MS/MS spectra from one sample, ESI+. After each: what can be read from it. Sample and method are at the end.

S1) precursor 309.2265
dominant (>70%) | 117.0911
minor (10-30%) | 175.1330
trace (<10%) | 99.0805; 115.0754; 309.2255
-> Assigned ions: 175.1330 C9H19O3+, 117.0911 C6H13O2+, 115.0754 C6H11O2+, 99.0805 C6H11O+. Likely formula C15H32O6 ([M+H]+, ion C15H33O6+). Likely class: Organooxygen compounds. RT 5.5 min.
Possible structures for C15H32O6 [M+H]+ (probability): PPG (5), CC(O)COC(C)COC(C)COC(C)COC(C)CO, p=20% | OCCCOCCCOCCCOCCCOCCCO, p=10% | CC(O)COCC(C)OC(C)COCC(C)OC(C)CO, p=8% | CC(O)COC(C)COCC(C)OCC(C)OCC(C)O, p=5% | CC(O)COCC(C)OCC(C)OCC(C)OCC(C)O (in silico), p=3% | none of these, p=54%

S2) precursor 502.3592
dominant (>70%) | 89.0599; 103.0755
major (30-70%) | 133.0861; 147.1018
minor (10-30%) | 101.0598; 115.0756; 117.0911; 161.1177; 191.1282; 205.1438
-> Peaks explained: 147.1018 C7H15O3+, 133.0861 C6H13O3+, 103.0755 C5H11O2+, 89.0599 C4H9O2+. Likely formula C23H48O10 ([M+NH4]+, ion C23H52NO10+). Likely class: Organooxygen compounds. RT 6.0 min.

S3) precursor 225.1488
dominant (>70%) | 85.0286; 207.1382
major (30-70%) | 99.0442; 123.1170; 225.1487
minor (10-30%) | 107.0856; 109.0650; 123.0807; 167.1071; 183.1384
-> Peaks explained: 207.1382 C13H19O2+, 167.1071 C10H15O2+, 123.1170 C9H15+, 107.0856 C8H11+, 99.0442 C5H7O2+, 85.0286 C4H5O2+. The ion is C13H21O3+. RT 5.2 min.

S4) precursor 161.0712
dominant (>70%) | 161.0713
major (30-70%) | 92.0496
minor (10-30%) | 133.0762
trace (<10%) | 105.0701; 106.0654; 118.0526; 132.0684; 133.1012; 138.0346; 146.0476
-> Likely formula C9H8N2O ([M+H]+, ion C9H9N2O+). RT 6.0 min.

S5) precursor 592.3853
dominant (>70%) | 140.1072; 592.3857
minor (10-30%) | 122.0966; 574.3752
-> The ion is C33H54NO8+. RT 6.0 min.

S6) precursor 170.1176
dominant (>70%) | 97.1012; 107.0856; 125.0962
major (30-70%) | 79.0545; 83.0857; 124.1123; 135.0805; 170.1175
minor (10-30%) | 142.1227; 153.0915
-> The ion is C9H16NO2+. May be an in-source fragment. RT 5.6 min.

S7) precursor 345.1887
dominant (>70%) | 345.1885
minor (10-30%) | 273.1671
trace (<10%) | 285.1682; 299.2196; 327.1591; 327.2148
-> Fragments: 285.1682 C13H26NaO5+, 273.1671 C12H26NaO5+. Likely formula C15H30O7 ([M+Na]+, ion C15H30NaO7+). RT 5.6 min.
Possible structures for C15H30O7 [M+Na]+ (probability): CCCCOCCOCCOCCOCCOCCC(=O)O, p=46% | CC(O)COC(C)COC(C)COC(C)COCCC(=O)O, p=4% | none of these, p=50%

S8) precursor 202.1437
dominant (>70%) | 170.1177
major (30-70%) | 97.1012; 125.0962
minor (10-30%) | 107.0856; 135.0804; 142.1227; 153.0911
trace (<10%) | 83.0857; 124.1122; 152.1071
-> Fragment formulas: 170.1177 C9H16NO2+, 125.0962 C8H13O+, 107.0856 C8H11+, 97.1012 C7H13+. The ion is C10H20NO3+. Likely class: Fatty Acyls. RT 5.5 min.

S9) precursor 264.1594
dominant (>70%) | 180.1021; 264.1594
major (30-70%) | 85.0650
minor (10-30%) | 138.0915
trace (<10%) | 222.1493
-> The ion is C15H22NO3+. RT 5.3 min.

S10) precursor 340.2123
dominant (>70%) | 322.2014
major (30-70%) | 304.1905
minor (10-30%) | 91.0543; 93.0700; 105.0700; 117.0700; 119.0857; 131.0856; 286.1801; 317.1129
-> The ion is C18H30NO5+. RT 6.2 min.

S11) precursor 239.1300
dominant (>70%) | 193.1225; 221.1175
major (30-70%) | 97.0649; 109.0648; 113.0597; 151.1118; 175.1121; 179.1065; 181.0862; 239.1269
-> Assigned ions: 221.1175 C13H17O3+, 193.1225 C12H17O2+, 181.0862 C10H13O3+, 179.1065 C11H15O2+. The ion is C13H19O4+. RT 5.8 min.

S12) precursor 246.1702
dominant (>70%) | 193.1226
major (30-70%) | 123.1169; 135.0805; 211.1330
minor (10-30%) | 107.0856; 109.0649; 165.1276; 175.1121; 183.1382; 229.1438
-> The ion is C12H24NO4+. RT 5.3 min.

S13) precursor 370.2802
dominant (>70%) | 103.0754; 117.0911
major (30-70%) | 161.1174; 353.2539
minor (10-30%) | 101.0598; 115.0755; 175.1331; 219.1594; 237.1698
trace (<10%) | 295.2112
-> Fragment formulas: 353.2539 C17H37O7+, 175.1331 C9H19O3+, 161.1174 C8H17O3+, 117.0911 C6H13O2+, 103.0754 C5H11O2+, 101.0598 C5H9O2+. Likely formula C17H36O7 ([M+NH4]+, ion C17H40NO7+). Likely class: Organooxygen compounds. RT 5.6 min.
Possible structures for C17H36O7 [M+NH4]+ (probability): CC(O)COC(C)COC(C)COC(C)COC(C)COCCO (in silico), p=7% | OCCCOCCCOCCCOCCCOCCOCCCO (in silico), p=3% | none of these, p=90%

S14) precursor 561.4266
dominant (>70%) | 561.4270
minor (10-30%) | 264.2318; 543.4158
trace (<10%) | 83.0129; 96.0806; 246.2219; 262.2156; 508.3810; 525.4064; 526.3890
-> The ion is C33H57N2O5+. RT 5.7 min.

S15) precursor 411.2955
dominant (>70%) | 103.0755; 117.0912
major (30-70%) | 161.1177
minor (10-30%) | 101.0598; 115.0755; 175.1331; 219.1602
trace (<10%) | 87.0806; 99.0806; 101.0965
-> Assigned ions: 161.1177 C8H17O3+, 117.0912 C6H13O2+, 103.0755 C5H11O2+. Likely formula C20H42O8 ([M+H]+, ion C20H43O8+). RT 6.3 min.
Possible structures for C20H42O8 [M+H]+ (probability): CC(O)COC(C)COC(C)COC(C)COC(C)COC(C)COCCO (in silico), p=6% | CC(CO)OCC(C)OCC(C)OCC(C)OCC(C)OCC(C)OCCO (in silico), p=5% | CCOCC(O)COC(C)COC(C)COC(C)COC(C)COC(C)CO, p=3% | none of these, p=86%

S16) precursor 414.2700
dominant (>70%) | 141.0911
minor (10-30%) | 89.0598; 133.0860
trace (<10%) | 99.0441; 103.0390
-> Likely formula C18H36O9 ([M+NH4]+, ion C18H40NO9+). RT 5.5 min.

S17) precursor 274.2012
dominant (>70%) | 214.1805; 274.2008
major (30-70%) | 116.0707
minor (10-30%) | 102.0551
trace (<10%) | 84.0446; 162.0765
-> Peaks explained: 214.1805 C12H24NO2+, 116.0707 C5H10NO2+. The ion is C14H28NO4+. Likely class: Carboxylic acids and derivatives. RT 5.2 min.

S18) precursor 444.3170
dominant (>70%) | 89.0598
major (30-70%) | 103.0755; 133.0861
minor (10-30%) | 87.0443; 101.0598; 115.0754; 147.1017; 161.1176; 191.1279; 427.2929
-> Likely formula C20H42O9 ([M+NH4]+, ion C20H46NO9+). Likely class: Organooxygen compounds. RT 5.3 min.

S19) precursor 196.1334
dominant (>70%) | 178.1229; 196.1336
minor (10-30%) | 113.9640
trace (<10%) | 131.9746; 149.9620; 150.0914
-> The ion is C11H18NO2+. RT 6.0 min.

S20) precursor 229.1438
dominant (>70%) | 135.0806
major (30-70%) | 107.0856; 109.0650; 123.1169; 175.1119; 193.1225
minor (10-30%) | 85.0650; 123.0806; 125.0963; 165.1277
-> Assigned ions: 193.1225 C12H17O2+, 135.0806 C9H11O+. The ion is C12H21O4+. RT 5.3 min.

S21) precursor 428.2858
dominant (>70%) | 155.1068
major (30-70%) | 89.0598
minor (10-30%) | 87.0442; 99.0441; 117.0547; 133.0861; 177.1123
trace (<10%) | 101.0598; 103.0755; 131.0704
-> Likely formula C19H38O9 ([M+NH4]+, ion C19H42NO9+). RT 5.9 min.

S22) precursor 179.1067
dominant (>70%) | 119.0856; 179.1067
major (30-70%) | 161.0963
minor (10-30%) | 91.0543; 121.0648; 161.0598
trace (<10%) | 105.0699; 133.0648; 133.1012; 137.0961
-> The ion is C11H15O2+. RT 5.5 min.

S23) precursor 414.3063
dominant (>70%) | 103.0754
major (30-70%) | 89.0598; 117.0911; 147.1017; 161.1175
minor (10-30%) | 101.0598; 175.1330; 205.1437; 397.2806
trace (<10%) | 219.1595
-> Likely formula C19H40O8 ([M+NH4]+, ion C19H44NO8+). Likely class: Organooxygen compounds. RT 5.8 min.

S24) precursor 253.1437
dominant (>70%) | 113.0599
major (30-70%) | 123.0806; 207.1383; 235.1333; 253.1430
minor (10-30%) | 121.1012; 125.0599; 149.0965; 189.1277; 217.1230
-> Fragments: 235.1333 C14H19O3+, 207.1383 C13H19O2+, 113.0599 C6H9O2+. Level 3: related to the [M+H-H2O]+ ion of artemisinin, CC1CCC2C(C)C(=O)OC3OC4(C)CCC1C32OO4, with -C (-12.0000 Da). Ion formula C14H21O4+. The scaffold is a hypothesis. RT 6.1 min.

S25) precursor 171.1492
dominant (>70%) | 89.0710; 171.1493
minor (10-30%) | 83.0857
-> Likely formula C9H18N2O ([M+H]+, ion C9H19N2O+). RT 5.5 min.
Possible structures for C9H18N2O [M+H]+ (probability): 2-amino-N-cyclohexylpropanamide, CC(N)C(=O)NC1CCCCC1, p=8% | 2-(methylamino)-N-(1-methylcyclopentyl)acetamide, CNCC(=O)NC1(C)CCCC1, p=4% | 1-Cyclohexyl-3-ethylurea, CCNC(=O)NC1CCCCC1, p=4% | none of these, p=84%

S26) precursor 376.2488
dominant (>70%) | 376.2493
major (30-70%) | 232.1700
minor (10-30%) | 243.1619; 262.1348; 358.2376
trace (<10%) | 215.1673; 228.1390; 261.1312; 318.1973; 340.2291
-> The ion is C22H34NO4+. RT 5.3 min.

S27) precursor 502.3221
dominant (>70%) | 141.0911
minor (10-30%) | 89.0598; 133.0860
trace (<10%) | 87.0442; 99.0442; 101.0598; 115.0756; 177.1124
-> Assigned ions: 141.0911 C8H13O2+, 133.0860 C6H13O3+, 89.0598 C4H9O2+. Likely formula C22H44O11 ([M+NH4]+, ion C22H48NO11+). RT 5.8 min.

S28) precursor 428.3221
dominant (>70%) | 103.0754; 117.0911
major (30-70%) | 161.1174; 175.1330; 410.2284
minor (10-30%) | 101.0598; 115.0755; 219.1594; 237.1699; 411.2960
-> Likely formula C20H42O8 ([M+NH4]+, ion C20H46NO8+). Likely class: Glycerolipids. RT 6.3 min.

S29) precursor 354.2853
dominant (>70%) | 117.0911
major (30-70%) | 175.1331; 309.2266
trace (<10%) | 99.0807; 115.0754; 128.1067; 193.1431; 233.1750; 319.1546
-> Likely formula C17H36O6 ([M+NH4]+, ion C17H40NO6+). Likely class: Organooxygen compounds. RT 5.4 min.
Possible structures for C17H36O6 [M+NH4]+ (probability): CCOCC(C)OCC(C)OCC(C)OCC(C)OCC(C)O, p=43% | CCOC(C)COC(C)COC(C)COC(C)COC(C)CO, p=11% | CCOCCCOCCCOCCCOCCCOCCCO (in silico), p=3% | none of these, p=43%

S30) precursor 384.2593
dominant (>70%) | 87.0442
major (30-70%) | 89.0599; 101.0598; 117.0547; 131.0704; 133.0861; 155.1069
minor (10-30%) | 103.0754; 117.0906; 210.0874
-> Main product ions: 155.1069 C9H15O2+, 133.0861 C6H13O3+, 131.0704 C6H11O3+, 117.0547 C5H9O3+, 101.0598 C5H9O2+, 87.0442 C4H7O2+. Likely formula C17H34O8 ([M+NH4]+, ion C17H38NO8+). RT 5.7 min.
Possible structures for C17H34O8 [M+NH4]+ (probability): CCCCOC(=O)CCOCCOCCOCCOCCOCCO, p=14% | none of these, p=86%

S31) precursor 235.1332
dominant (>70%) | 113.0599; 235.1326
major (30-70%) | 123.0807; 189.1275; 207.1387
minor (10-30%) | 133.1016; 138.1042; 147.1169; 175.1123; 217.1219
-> The ion is C14H19O3+. RT 6.1 min.

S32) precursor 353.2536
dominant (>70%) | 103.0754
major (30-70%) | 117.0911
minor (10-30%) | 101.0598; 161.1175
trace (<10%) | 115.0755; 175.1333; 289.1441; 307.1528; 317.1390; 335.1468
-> Likely formula C17H36O7 ([M+H]+, ion C17H37O7+). RT 5.7 min.

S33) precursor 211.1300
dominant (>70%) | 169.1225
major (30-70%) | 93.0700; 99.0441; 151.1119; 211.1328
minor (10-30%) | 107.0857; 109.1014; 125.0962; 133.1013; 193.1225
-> Fragments: 169.1225 C10H17O2+, 151.1119 C10H15O+, 99.0441 C5H7O2+, 93.0700 C7H9+. The ion is C12H19O3+. RT 5.9 min.

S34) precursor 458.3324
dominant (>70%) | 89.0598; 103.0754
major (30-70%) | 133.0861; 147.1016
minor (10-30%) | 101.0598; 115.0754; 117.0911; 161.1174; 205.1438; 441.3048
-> Peaks explained: 147.1016 C7H15O3+, 103.0754 C5H11O2+, 89.0598 C4H9O2+. Likely formula C21H44O9 ([M+NH4]+, ion C21H48NO9+). Likely class: Organooxygen compounds. RT 5.8 min.

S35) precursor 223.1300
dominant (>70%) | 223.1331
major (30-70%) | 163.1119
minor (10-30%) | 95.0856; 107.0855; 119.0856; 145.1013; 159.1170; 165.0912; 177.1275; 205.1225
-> The ion is C13H19O3+. RT 5.6 min.

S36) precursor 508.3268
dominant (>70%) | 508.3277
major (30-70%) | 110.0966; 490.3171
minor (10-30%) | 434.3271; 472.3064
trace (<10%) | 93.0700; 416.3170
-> The ion is C28H46NO7+. RT 6.3 min.

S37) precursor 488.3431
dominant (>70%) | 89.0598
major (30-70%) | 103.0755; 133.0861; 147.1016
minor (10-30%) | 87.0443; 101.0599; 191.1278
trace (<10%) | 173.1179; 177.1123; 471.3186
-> Likely formula C22H46O10 ([M+NH4]+, ion C22H50NO10+). Likely class: Organooxygen compounds. RT 5.5 min.
Possible structures for C22H46O10 [M+NH4]+ (probability): CCCOCCOCCOCCOCCOCCOCCOCCOCCOCCOC, p=28% | COCCOCCOCCOCCOCCOCCOCCOCCOCCOC(C)C, p=11% | none of these, p=61%

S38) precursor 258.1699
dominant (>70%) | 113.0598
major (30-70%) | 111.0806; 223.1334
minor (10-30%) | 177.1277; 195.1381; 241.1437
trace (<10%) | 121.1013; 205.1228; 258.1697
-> Main product ions: 113.0598 C6H9O2+, 111.0806 C7H11O+. The ion is C13H24NO4+. Likely class: Lactones. RT 6.4 min.

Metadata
Sample origin: Pseudo-nitzschia subpacifica
MS platform: Q-Exactive
Material: culture dissolved organic matter
Extract: filtered (DOM)
Dataset: Pseudonitzschia Metabolomes
